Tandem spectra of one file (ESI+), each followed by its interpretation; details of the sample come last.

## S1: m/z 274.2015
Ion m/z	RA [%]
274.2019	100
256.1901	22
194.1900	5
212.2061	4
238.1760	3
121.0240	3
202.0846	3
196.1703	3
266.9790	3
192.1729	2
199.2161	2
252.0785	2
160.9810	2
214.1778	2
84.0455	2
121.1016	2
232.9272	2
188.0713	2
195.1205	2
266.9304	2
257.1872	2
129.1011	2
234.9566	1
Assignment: Ion formula C14H28NO4+; adduct and structure open. (p = 0.94). tR 116 s.
Peaks:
  m/z 274.2019 precursor
  m/z 256.1901 C14H26NO3+ (loss of H2O)
  m/z 196.1703 C12H22NO+ (loss of C2H6O3)
  m/z 194.1900 C13H24N+ (loss of CH4O4)
  m/z 121.1016 C9H13+

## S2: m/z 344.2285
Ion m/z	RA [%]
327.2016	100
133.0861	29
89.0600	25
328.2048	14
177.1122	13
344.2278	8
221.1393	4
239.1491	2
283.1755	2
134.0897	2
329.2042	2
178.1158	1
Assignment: Best structure, with high confidence: heptaethylene glycol, OCCOCCOCCOCCOCCOCCOCCO (C14H30O8, [M+NH4]+). Class: Organooxygen compounds. (p = 0.97). tR 138 s.
Peaks:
  m/z 344.2278 precursor
  m/z 327.2016 C14H31O8+ (loss of NH3)
  m/z 177.1122 C8H17O4+ (*CCOCCOCCOCCO)
  m/z 89.0600 C4H9O2+ (*CCOCCO)
Ranked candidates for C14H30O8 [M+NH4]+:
  heptaethylene glycol, OCCOCCOCCOCCOCCOCCOCCO 97%
  other 3%

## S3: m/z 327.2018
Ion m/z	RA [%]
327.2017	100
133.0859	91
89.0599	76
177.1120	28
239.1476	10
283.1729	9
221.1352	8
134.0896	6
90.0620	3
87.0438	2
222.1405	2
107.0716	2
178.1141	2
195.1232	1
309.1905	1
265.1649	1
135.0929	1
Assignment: Ion formula C14H31O8+; adduct and structure open. Class: Organooxygen compounds. (p = 1.00). tR 138 s.
Peaks:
  m/z 327.2017 precursor
  m/z 283.1729 C12H27O7+ (loss of C2H4O)
  m/z 239.1476 C10H23O6+ (loss of C4H8O2)
  m/z 177.1120 C8H17O4+
  m/z 89.0599 C4H9O2+

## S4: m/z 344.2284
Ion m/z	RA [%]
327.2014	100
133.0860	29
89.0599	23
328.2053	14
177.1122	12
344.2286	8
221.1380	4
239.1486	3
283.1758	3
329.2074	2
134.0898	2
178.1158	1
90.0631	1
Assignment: Best structure, with high confidence: heptaethylene glycol, OCCOCCOCCOCCOCCOCCOCCO (C14H30O8, [M+NH4]+). Class: Organooxygen compounds. (p = 0.97). tR 139 s.
Peaks:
  m/z 344.2286 precursor
  m/z 327.2014 C14H31O8+ (loss of NH3)
  m/z 177.1122 C8H17O4+ (*CCOCCOCCOCCO)
  m/z 89.0599 C4H9O2+ (*CCOCCO)
Ranked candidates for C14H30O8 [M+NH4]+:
  heptaethylene glycol, OCCOCCOCCOCCOCCOCCOCCO 97%
  other 3%

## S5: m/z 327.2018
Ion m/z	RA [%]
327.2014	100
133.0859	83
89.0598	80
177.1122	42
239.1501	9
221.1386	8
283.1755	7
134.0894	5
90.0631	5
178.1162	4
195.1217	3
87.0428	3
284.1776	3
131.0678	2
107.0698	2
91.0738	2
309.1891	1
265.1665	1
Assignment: Ion formula C14H31O8+; adduct and structure open. Class: Organooxygen compounds. (p = 1.00). tR 139 s.
Peaks:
  m/z 327.2014 precursor
  m/z 283.1755 C12H27O7+ (loss of C2H4O)
  m/z 221.1386 C10H21O5+
  m/z 177.1122 C8H17O4+
  m/z 89.0598 C4H9O2+

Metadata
Organism: Homo sapiens
Acquired on: maXis impact HD
Sample: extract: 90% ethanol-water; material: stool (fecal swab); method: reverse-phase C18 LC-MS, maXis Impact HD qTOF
Project: American Gut Phase 1 - Metabolomics
Tags: human, stool, fecal, metabolome
Repository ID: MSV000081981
